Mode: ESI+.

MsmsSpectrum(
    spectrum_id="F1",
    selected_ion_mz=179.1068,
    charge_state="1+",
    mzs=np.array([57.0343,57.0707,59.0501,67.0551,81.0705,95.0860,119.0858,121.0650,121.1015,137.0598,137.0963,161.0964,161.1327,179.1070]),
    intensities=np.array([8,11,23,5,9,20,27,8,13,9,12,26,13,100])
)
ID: Ion formula C11H15O2+; adduct and structure open. RT = 15.3 min.
Assigned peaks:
179.1070 = precursor
161.0964 = C11H13O+
137.0963 = C9H13O+
137.0598 = C8H9O2+
121.1015 = C9H13+
121.0650 = C8H9O+
119.0858 = C9H11+
95.0860 = C7H11+
81.0705 = C6H9+
67.0551 = C5H7+
59.0501 = C3H7O+
57.0707 = C4H9+
57.0343 = C3H5O+

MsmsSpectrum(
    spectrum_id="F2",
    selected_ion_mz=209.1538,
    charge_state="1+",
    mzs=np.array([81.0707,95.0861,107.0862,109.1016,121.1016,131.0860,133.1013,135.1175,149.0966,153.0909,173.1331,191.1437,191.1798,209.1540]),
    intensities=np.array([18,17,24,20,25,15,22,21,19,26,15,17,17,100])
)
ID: Ion formula C13H21O2+; adduct and structure open. RT = 15.3 min.
Assigned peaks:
209.1540 = precursor
191.1437 = C13H19O+
173.1331 = C13H17+
153.0909 = C9H13O2+
149.0966 = C10H13O+
135.1175 = C10H15+
133.1013 = C10H13+
131.0860 = C10H11+
121.1016 = C9H13+
109.1016 = C8H13+
107.0862 = C8H11+
95.0861 = C7H11+
81.0707 = C6H9+

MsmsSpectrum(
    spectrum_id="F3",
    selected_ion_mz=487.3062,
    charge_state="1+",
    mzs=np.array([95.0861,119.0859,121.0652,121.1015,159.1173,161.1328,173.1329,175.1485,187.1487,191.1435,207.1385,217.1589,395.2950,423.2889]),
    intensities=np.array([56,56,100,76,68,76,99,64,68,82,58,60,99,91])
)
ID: Ion formula C29H43O6+; adduct and structure open. RT = 15.3 min.
Assigned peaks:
395.2950 = C27H39O2+
217.1589 = C15H21O+
207.1385 = C13H19O2+
191.1435 = C13H19O+
187.1487 = C14H19+
175.1485 = C13H19+
173.1329 = C13H17+
161.1328 = C12H17+
159.1173 = C12H15+
121.1015 = C9H13+
121.0652 = C8H9O+
119.0859 = C9H11+
95.0861 = C7H11+

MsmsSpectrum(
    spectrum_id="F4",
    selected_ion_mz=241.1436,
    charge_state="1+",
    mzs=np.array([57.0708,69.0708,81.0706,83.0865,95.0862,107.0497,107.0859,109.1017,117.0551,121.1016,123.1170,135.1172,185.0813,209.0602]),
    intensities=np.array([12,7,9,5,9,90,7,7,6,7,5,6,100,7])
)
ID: C13H21O4+; most likely C13H20O4 as [M+H]+. No structure assigned. RT = 15.2 min.
Assigned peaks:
185.0813 = C9H13O4+
135.1172 = C10H15+
123.1170 = C9H15+
121.1016 = C9H13+
117.0551 = C5H9O3+
109.1017 = C8H13+
107.0859 = C8H11+
107.0497 = C7H7O+
95.0862 = C7H11+
83.0865 = C6H11+
81.0706 = C6H9+
69.0708 = C5H9+
57.0708 = C4H9+

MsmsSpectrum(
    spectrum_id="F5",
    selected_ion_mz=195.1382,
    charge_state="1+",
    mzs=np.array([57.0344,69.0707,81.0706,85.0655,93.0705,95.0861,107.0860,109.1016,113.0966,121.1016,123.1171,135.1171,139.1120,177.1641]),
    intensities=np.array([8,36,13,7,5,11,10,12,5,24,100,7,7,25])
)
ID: Ion formula C12H19O2+; adduct and structure open. RT = 15.3 min.
Assigned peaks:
139.1120 = C9H15O+
135.1171 = C10H15+
123.1171 = C9H15+
121.1016 = C9H13+
113.0966 = C7H13O+
109.1016 = C8H13+
107.0860 = C8H11+
95.0861 = C7H11+
93.0705 = C7H9+
85.0655 = C5H9O+
81.0706 = C6H9+
69.0707 = C5H9+
57.0344 = C3H5O+

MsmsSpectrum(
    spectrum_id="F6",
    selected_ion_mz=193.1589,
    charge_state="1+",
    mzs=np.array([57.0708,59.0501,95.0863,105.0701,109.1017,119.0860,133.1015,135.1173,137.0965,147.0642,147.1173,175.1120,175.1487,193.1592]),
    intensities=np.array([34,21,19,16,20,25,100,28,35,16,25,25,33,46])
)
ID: Ion formula C13H21O+; adduct and structure open. RT = 15.3 min.
Assigned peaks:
193.1592 = precursor
175.1487 = C13H19+
147.1173 = C11H15+
137.0965 = C9H13O+
135.1173 = C10H15+
133.1015 = C10H13+
119.0860 = C9H11+
109.1017 = C8H13+
105.0701 = C8H9+
95.0863 = C7H11+
59.0501 = C3H7O+
57.0708 = C4H9+

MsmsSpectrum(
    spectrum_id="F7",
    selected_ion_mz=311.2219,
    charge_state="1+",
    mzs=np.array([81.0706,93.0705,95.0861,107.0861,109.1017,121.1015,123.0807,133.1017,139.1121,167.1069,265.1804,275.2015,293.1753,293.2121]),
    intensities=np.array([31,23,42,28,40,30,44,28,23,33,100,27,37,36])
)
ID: Ion formula C18H31O4+; adduct and structure open. RT = 15.2 min.
Assigned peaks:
293.2121 = C18H29O3+
275.2015 = C18H27O2+
265.1804 = C16H25O3+
167.1069 = C10H15O2+
139.1121 = C9H15O+
133.1017 = C10H13+
123.0807 = C8H11O+
121.1015 = C9H13+
109.1017 = C8H13+
107.0861 = C8H11+
95.0861 = C7H11+
93.0705 = C7H9+
81.0706 = C6H9+

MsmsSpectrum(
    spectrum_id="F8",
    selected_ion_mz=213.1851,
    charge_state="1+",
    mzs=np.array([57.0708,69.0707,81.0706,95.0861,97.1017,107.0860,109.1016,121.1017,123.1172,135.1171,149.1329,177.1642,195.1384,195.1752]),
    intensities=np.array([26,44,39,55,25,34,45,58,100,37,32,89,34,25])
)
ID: C13H25O2+; most likely C13H24O2 as [M+H]+. No structure assigned. RT = 15.3 min.
Assigned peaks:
195.1752 = C13H23O+
177.1642 = C13H21+
149.1329 = C11H17+
135.1171 = C10H15+
123.1172 = C9H15+
109.1016 = C8H13+
107.0860 = C8H11+
97.1017 = C7H13+
95.0861 = C7H11+
81.0706 = C6H9+
69.0707 = C5H9+
57.0708 = C4H9+

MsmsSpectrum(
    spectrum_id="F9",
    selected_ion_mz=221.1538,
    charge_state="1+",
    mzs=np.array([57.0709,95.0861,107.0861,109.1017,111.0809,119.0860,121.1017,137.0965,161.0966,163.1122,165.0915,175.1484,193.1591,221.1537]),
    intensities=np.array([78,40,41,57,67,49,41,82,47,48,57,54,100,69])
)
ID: Ion formula C14H21O2+; adduct and structure open. RT = 15.3 min.
Assigned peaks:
221.1537 = precursor
193.1591 = C13H21O+
175.1484 = C13H19+
165.0915 = C10H13O2+
163.1122 = C11H15O+
161.0966 = C11H13O+
137.0965 = C9H13O+
121.1017 = C9H13+
119.0860 = C9H11+
111.0809 = C7H11O+
109.1017 = C8H13+
107.0861 = C8H11+
95.0861 = C7H11+
57.0709 = C4H9+

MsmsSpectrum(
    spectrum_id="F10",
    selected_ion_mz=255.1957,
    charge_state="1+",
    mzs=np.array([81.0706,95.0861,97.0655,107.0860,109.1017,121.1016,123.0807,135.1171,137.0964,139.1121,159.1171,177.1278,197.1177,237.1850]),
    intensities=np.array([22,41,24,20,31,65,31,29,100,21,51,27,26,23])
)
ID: C15H27O3+; most likely C15H26O3 as [M+H]+. No structure assigned. RT = 15.3 min.
Assigned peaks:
237.1850 = C15H25O2+
197.1177 = C11H17O3+
177.1278 = C12H17O+
159.1171 = C12H15+
139.1121 = C9H15O+
137.0964 = C9H13O+
135.1171 = C10H15+
123.0807 = C8H11O+
121.1016 = C9H13+
109.1017 = C8H13+
107.0860 = C8H11+
97.0655 = C6H9O+
95.0861 = C7H11+
81.0706 = C6H9+

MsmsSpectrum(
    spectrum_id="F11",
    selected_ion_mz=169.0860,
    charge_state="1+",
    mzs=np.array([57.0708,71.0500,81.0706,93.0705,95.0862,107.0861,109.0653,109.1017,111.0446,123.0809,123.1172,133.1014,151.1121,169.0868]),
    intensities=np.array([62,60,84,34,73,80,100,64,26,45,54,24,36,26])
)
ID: Ion formula C9H13O3+; adduct and structure open. RT = 15.2 min.
Assigned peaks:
169.0868 = precursor
123.0809 = C8H11O+
111.0446 = C6H7O2+
109.0653 = C7H9O+
107.0861 = C8H11+
95.0862 = C7H11+
93.0705 = C7H9+
81.0706 = C6H9+
71.0500 = C4H7O+
57.0708 = C4H9+

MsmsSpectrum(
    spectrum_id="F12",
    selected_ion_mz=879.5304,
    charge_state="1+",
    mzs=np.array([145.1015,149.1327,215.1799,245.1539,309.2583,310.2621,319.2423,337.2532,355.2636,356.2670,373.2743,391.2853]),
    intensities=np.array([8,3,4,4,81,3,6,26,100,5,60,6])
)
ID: Not annotated. RT = 15.2 min

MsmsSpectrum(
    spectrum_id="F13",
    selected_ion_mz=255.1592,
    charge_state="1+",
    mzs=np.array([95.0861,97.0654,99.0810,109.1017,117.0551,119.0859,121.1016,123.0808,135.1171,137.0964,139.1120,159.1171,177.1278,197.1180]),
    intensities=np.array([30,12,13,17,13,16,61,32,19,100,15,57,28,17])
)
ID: Ion formula C14H23O4+; adduct and structure open. RT = 15.3 min.
Assigned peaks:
197.1180 = C11H17O3+
177.1278 = C12H17O+
159.1171 = C12H15+
139.1120 = C9H15O+
137.0964 = C9H13O+
135.1171 = C10H15+
123.0808 = C8H11O+
121.1016 = C9H13+
119.0859 = C9H11+
117.0551 = C5H9O3+
109.1017 = C8H13+
99.0810 = C6H11O+
97.0654 = C6H9O+
95.0861 = C7H11+

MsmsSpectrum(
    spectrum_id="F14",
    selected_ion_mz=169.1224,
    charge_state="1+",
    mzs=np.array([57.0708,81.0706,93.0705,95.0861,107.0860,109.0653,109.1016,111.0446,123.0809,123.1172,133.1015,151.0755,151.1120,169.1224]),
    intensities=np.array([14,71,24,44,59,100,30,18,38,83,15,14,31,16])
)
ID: Ion formula C10H17O2+; adduct and structure open. RT = 15.3 min.
Assigned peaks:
169.1224 = precursor
151.1120 = C10H15O+
133.1015 = C10H13+
123.1172 = C9H15+
123.0809 = C8H11O+
111.0446 = C6H7O2+
109.1016 = C8H13+
109.0653 = C7H9O+
107.0860 = C8H11+
95.0861 = C7H11+
93.0705 = C7H9+
81.0706 = C6H9+
57.0708 = C4H9+

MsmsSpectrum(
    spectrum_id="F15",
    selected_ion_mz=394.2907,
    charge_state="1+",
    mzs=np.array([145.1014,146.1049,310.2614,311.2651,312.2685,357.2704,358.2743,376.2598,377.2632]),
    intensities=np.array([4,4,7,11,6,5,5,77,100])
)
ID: No confident match or formula. RT = 15.3 min

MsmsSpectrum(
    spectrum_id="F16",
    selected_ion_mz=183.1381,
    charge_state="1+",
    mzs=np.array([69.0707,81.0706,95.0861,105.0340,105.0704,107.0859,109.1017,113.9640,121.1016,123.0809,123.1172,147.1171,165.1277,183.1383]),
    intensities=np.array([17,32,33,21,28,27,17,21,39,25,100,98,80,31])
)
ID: Ion formula C11H19O2+; adduct and structure open. RT = 15.2 min.
Assigned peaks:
183.1383 = precursor
165.1277 = C11H17O+
147.1171 = C11H15+
123.1172 = C9H15+
123.0809 = C8H11O+
121.1016 = C9H13+
109.1017 = C8H13+
107.0859 = C8H11+
105.0704 = C8H9+
95.0861 = C7H11+
81.0706 = C6H9+
69.0707 = C5H9+

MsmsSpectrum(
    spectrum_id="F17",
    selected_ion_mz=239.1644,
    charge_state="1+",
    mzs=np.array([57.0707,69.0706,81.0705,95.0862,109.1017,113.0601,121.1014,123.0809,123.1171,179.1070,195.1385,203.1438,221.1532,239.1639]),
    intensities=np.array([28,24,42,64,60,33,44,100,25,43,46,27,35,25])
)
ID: Ion formula C14H23O3+; adduct and structure open. RT = 15.2 min.
Assigned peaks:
239.1639 = precursor
203.1438 = C14H19O+
195.1385 = C12H19O2+
179.1070 = C11H15O2+
123.1171 = C9H15+
123.0809 = C8H11O+
121.1014 = C9H13+
113.0601 = C6H9O2+
109.1017 = C8H13+
95.0862 = C7H11+
81.0705 = C6H9+
69.0706 = C5H9+
57.0707 = C4H9+

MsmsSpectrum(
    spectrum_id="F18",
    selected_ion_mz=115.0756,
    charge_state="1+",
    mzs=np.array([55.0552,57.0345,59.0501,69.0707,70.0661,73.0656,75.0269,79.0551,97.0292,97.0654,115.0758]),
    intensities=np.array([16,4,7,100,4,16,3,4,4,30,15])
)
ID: Ion formula C6H11O2+; adduct and structure open. RT = 15.3 min.
Assigned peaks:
115.0758 = precursor
97.0654 = C6H9O+
73.0656 = C4H9O+
69.0707 = C5H9+
59.0501 = C3H7O+
57.0345 = C3H5O+
55.0552 = C4H7+

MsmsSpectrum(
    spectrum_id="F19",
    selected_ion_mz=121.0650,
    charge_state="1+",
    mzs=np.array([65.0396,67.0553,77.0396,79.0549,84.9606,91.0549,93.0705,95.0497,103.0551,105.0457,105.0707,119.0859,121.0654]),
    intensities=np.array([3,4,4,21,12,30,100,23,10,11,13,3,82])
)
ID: Ion formula C8H9O+; adduct and structure open. RT = 15.3 min.
Assigned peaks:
121.0654 = precursor
103.0551 = C8H7+
95.0497 = C6H7O+
93.0705 = C7H9+
91.0549 = C7H7+
79.0549 = C6H7+
67.0553 = C5H7+

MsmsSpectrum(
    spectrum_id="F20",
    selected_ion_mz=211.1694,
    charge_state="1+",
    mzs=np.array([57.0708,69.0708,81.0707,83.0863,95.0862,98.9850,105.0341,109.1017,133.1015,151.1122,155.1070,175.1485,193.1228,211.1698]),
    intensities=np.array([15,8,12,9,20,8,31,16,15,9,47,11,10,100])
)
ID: C13H23O2+; most likely C13H22O2 as [M+H]+. No structure assigned. RT = 15.3 min.
Assigned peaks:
211.1698 = precursor
175.1485 = C13H19+
155.1070 = C9H15O2+
151.1122 = C10H15O+
133.1015 = C10H13+
109.1017 = C8H13+
95.0862 = C7H11+
83.0863 = C6H11+
81.0707 = C6H9+
69.0708 = C5H9+
57.0708 = C4H9+

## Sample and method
Organism or sample type: Mus musculus
Instrument: Q-Exactive
Study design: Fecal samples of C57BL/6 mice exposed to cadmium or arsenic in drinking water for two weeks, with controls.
Method: nanoLC Q-Exactive positive DDA
Material: feces
Time: 2 weeks exposure
Strain: C57BL/6
Medium: drinking water
Dataset: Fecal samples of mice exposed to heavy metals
